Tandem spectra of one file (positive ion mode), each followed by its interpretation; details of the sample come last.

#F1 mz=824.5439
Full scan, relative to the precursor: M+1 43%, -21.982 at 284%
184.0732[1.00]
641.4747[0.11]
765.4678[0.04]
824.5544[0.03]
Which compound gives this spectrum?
Composition C45H79NO10P+; not identified further. (p = 1.00). RT 4.5 min. Energy setting: 30.
Peak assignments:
  184.0732: C5H15NO4P+

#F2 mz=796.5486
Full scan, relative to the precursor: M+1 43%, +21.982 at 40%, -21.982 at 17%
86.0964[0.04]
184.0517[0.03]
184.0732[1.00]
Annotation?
Ion C44H79NO9P+, likely [M+H]+ of C44H78NO9P; structure open. Class: Glycerophospholipids. (p = 0.96). RT 5.3 min. Energy setting: 30.
Peak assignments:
  86.0964: C5H12N+
  184.0732: C5H15NO4P+

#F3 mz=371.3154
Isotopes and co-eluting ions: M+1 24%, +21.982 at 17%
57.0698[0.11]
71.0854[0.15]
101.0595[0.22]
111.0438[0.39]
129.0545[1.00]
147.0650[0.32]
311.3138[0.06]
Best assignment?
Level 2: Di(2-ethylhexyl) adipate | C22H42O4 | [M+H]+ | CCCCC(CC)COC(=O)CCCCC(=O)OCC(CC)CCCC. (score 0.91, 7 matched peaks). RT 5.6 min. Energy setting: 30.
Peak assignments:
  57.0698: C4H9+ (*CCCC)
  71.0854: C5H11+
  101.0595: C5H9O2+
  111.0438: C6H7O2+
  129.0545: C6H9O3+
  147.0650: C6H11O4+

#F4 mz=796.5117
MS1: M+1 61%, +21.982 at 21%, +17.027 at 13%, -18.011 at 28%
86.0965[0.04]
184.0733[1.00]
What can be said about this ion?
Composition C43H75NO10P+; not identified further. Class: Glycerophospholipids. (p = 0.98). RT 4.3 min. Energy setting: 30.
Peak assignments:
  86.0965: C5H12N+
  184.0733: C5H15NO4P+
Structure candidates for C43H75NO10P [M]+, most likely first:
  CCCc1cc(C)c(CCCCCCCCC(=O)OCC(COP(=O)(O)OCC[N+](C)(C)C)OC(=O)CCCCCCCCc2oc(CCC)c(C)c2C)o1 (in silico), p=0.06
  CCCc1cc(C)c(CCCCCCCCC(=O)OC(COC(=O)CCCCCCCCc2oc(CCC)c(C)c2C)COP(=O)(O)OCC[N+](C)(C)C)o1 (in silico), p=0.05
  something else, p=0.89

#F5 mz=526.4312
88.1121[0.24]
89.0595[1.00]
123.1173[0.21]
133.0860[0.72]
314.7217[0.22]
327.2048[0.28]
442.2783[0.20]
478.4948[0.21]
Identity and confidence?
Composition C27H60NO8+; not identified further. (p = 0.98). RT 5.3 min. Energy setting: 30.
Peak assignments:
  123.1173: C9H15+

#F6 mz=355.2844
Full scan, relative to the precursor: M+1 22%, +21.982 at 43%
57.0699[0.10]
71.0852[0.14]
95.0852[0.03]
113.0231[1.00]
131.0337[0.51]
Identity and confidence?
Ion C21H39O4+, likely [M+H]+ of C21H38O4; structure open. (p = 0.98). RT 5.2 min. Energy setting: 30.
Peak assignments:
  57.0699: C4H9+
  71.0852: C5H11+
  113.0231: C5H5O3+
  131.0337: C5H7O4+

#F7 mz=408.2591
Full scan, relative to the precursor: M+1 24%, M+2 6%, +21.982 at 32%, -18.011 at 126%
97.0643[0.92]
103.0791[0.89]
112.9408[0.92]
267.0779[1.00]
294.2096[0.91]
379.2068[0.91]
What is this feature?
No confident match or formula. RT 5.0 min. Energy setting: 30.

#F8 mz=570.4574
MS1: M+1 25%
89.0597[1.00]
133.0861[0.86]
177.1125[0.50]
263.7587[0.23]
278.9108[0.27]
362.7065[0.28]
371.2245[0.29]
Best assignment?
Ion C29H64NO9+, likely [M+NH4]+ of C29H60O9; structure open. Class: Organooxygen compounds. (p = 0.92). RT 5.7 min. Energy setting: 30.
Peak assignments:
  89.0597: C4H9O2+
  133.0861: C6H13O3+
  177.1125: C8H17O4+
Structure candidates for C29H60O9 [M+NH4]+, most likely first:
  CCCCCCCCCCCC(C)OCCOCCOCCOCCOCCOCCOCCOCCO, p=0.26
  CCCCCCCCCCCCCOCCOCCOCCOCCOCCOCCOCCOCCO, p=0.14
  CCCCCCCCCCC(CC)OCCOCCOCCOCCOCCOCCOCCOCCO (in silico), p=0.04
  CCCCCCC(CCCCCC)OCCOCCOCCOCCOCCOCCOCCOCCO (in silico), p=0.03
  something else, p=0.53

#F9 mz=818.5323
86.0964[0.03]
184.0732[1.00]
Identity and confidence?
Lipid PC 38:8;O (C46H76NO9P, [M+H]+); chains and positions are not fixed. (p = 0.94). RT 4.6 min. Energy setting: 30.
Peak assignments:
  184.0732: C5H15NO4P+

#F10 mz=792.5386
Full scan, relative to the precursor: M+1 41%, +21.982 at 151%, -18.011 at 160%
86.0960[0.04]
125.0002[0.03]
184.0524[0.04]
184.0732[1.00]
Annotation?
Not annotated. RT 4.4 min. Energy setting: 30.

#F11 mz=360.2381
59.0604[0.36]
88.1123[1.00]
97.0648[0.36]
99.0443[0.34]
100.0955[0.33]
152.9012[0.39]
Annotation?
Composition C18H34NO6+; not identified further. This ion alone may not settle the call. (p = 0.94). RT 5.6 min. Energy setting: 30.
Peak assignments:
  88.1123: C5H14N+
  97.0648: C6H9O+
  99.0443: C5H7O2+

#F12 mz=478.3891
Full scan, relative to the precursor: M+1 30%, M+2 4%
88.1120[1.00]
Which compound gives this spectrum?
Best ion formula, uncertain: C29H52NO4+. (p = 0.76). RT 5.5 min. Energy setting: 30.
Peak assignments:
  88.1120: C5H14N+

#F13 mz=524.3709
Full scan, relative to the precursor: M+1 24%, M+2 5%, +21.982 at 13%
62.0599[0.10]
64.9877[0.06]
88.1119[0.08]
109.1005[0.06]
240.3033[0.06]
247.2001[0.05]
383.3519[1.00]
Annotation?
Lipid: LPE 21:0 (C26H54NO7P, [M+H]+). RT 5.8 min. Energy setting: 30.
Peak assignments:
  62.0599: C2H8NO+
  64.9877: HO4+
  88.1119: C5H14N+
  109.1005: C8H13+
  383.3519: C24H47O3+ (C2H8NO4P lost)

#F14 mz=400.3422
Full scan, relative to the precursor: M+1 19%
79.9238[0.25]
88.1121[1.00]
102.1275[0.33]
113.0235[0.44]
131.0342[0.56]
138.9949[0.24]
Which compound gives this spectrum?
Composition C23H46NO4+; not identified further. (p = 0.96). RT 5.2 min. Energy setting: 30.
Peak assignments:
  88.1121: C5H14N+
  102.1275: C6H16N+
  113.0235: C5H5O3+
  131.0342: C5H7O4+

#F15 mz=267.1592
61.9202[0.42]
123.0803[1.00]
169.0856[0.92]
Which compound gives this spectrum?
Composition C15H23O4+; not identified further. (p = 0.92). RT 4.9 min. Energy setting: 30.
Peak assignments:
  123.0803: C8H11O+ (C7H12O3 lost)
  169.0856: C9H13O3+ (C6H10O lost)

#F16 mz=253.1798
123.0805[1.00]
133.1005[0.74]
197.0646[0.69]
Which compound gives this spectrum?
Composition C15H25O3+; not identified further. (p = 0.98). RT 5.7 min. Energy setting: 30.
Peak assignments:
  123.0805: C8H11O+ (C7H14O2 lost)
  133.1005: C10H13+ (C5H12O3 lost)

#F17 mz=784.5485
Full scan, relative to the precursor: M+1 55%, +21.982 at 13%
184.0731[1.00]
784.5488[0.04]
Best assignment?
Best ion formula, uncertain: C43H79NO9P+. RT 5.8 min. Energy setting: 30.
Peak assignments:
  184.0731: C5H15NO4P+
  784.5488: C43H79NO9P+ (precursor)

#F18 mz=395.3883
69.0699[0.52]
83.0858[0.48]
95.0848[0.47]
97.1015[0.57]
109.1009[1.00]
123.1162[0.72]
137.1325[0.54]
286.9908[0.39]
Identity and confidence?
Composition C26H51O2+; not identified further. (p = 0.91). RT 4.5 min. Energy setting: 30.
Peak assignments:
  69.0699: C5H9+
  83.0858: C6H11+
  95.0848: C7H11+
  97.1015: C7H13+
  109.1009: C8H13+
  123.1162: C9H15+
  137.1325: C10H17+

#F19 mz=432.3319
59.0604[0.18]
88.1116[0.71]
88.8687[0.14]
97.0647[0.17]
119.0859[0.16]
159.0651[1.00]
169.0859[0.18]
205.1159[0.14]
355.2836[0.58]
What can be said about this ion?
Composition C23H46NO6+; not identified further. (p = 0.98). RT 5.1 min. Energy setting: 30.
Peak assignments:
  97.0647: C6H9O+
  119.0859: C9H11+
  159.0651: C7H11O4+
  169.0859: C9H13O3+
  355.2836: C21H39O4+ (C2H7NO2 lost)

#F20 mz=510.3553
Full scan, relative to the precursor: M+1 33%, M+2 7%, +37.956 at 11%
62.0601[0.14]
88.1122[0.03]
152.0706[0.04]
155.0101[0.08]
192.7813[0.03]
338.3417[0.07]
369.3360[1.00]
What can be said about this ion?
Lipid: LPE 20:0 (C25H52NO7P, [M+H]+). RT 5.1 min. Energy setting: 30.
Peak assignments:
  62.0601: C2H8NO+
  155.0101: C3H8O5P+
  338.3417: C22H44NO+ (C3H9O6P lost)
  369.3360: C23H45O3+ (C2H8NO4P lost)

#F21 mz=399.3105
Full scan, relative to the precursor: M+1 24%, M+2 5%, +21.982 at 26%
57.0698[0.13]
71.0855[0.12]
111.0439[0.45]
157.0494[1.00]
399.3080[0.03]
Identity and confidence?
Ion C23H43O5+, likely [M+H]+ of C23H42O5; structure open. (p = 0.97). RT 4.4 min. Energy setting: 30.
Peak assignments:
  57.0698: C4H9+
  71.0855: C5H11+
  111.0439: C6H7O2+
  157.0494: C7H9O4+
  399.3080: C23H43O5+ (precursor)

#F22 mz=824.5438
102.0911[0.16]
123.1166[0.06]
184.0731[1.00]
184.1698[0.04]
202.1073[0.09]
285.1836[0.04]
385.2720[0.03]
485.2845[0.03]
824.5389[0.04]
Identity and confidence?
Composition C45H79NO10P+; not identified further. (p = 1.00). RT 5.1 min. Energy setting: 30.
Peak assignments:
  102.0911: C5H12NO+
  123.1166: C9H15+
  184.0731: C5H15NO4P+
  184.1698: C11H22NO+
  202.1073: C9H16NO4+
  824.5389: C45H79NO10P+ (precursor)

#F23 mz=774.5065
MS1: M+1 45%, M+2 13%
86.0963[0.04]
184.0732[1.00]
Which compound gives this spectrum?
Ion C44H73NO8P+, likely [M+H]+ of C44H72NO8P; structure open. Class: Glycerophospholipids. (p = 0.99). RT 5.7 min. Energy setting: 30.
Peak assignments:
  184.0732: C5H15NO4P+

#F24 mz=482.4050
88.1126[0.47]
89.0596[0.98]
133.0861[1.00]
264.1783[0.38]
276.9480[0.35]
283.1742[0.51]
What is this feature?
Composition C25H56NO7+; not identified further. Class: Organooxygen compounds. (p = 0.98). RT 5.3 min. Energy setting: 30.
Peak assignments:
  283.1742: C12H27O7+ (C13H29N lost)

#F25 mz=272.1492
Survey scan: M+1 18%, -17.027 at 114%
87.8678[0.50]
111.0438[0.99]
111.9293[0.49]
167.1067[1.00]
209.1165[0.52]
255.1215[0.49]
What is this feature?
Best ion formula, uncertain: C13H22NO5+. (p = 0.83). RT 4.8 min. Energy setting: 30.
Peak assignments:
  111.0438: C6H7O2+ (C7H15NO3 lost)
  167.1067: C10H15O2+ (C3H7NO3 lost)
  209.1165: C12H17O3+ (CH5NO2 lost)
  255.1215: C13H19O5+ (NH3 lost)

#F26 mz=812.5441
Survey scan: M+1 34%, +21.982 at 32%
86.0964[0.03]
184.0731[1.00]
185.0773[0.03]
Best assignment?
Composition C44H79NO10P+; not identified further. (p = 0.97). RT 4.5 min. Energy setting: 30.
Peak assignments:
  184.0731: C5H15NO4P+

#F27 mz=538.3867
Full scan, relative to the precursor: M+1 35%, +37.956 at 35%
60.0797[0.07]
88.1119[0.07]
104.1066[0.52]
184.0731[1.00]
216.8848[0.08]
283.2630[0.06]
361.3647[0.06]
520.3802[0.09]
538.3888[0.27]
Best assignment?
Fragments are those of a lysophosphatidylcholine. Mass fits LPC 19:0, C27H56NO7P, as [M+H]+. RT 4.3 min. Energy setting: 30.
Peak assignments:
  60.0797: C3H10N+
  88.1119: C5H14N+
  104.1066: C5H14NO+
  184.0731: C5H15NO4P+
  283.2630: C18H35O2+
  538.3888: C27H57NO7P+ (precursor)

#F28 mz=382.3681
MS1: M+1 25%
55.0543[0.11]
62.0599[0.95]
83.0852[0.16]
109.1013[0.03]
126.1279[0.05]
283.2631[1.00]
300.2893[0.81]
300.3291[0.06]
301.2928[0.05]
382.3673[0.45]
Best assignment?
[M+H]+ of NAE 22:1, C24H47NO2 (rule-based lipid annotation). RT 4.6 min. Energy setting: 30.
Peak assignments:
  55.0543: C4H7+
  62.0599: C2H8NO+
  83.0852: C6H11+
  126.1279: C8H16N+
  283.2631: C18H35O2+ (C6H13N lost)
  300.2893: C18H38NO2+ (C6H10 lost)
  382.3673: C24H48NO2+ (precursor)

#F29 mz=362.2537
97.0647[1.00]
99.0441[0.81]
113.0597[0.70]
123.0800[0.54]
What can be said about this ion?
Composition C18H36NO6+; not identified further. (p = 0.94). RT 4.8 min. Energy setting: 30.
Peak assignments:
  97.0647: C6H9O+
  99.0441: C5H7O2+
  113.0597: C6H9O2+
  123.0800: C8H11O+

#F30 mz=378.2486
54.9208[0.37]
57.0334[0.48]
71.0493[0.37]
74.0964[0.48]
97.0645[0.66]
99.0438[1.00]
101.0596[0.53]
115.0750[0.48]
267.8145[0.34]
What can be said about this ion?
Composition C18H36NO7+; not identified further. (p = 0.96). RT 4.5 min. Energy setting: 30.
Peak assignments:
  57.0334: C3H5O+
  71.0493: C4H7O+
  74.0964: C4H12N+
  97.0645: C6H9O+
  99.0438: C5H7O2+
  101.0596: C5H9O2+
  115.0750: C6H11O2+

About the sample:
Organism or sample type: Caenorhabditis elegans
Mass spectrometer: Thermo Orbitrap ID-X Tribrid
Sample metadata: genotype: osm-8(dr170) mutant; medium: NGM plates with OP50, 51 mM NaCl; method: positive mode lipidomics, C18; time: day 1 adult; material: whole worms (day 1 adults); chromatography: Reversed phase; Thermo Accucore Vanquish C18+ UHPLC (100 x 2.1mm, 1.5um)
Project: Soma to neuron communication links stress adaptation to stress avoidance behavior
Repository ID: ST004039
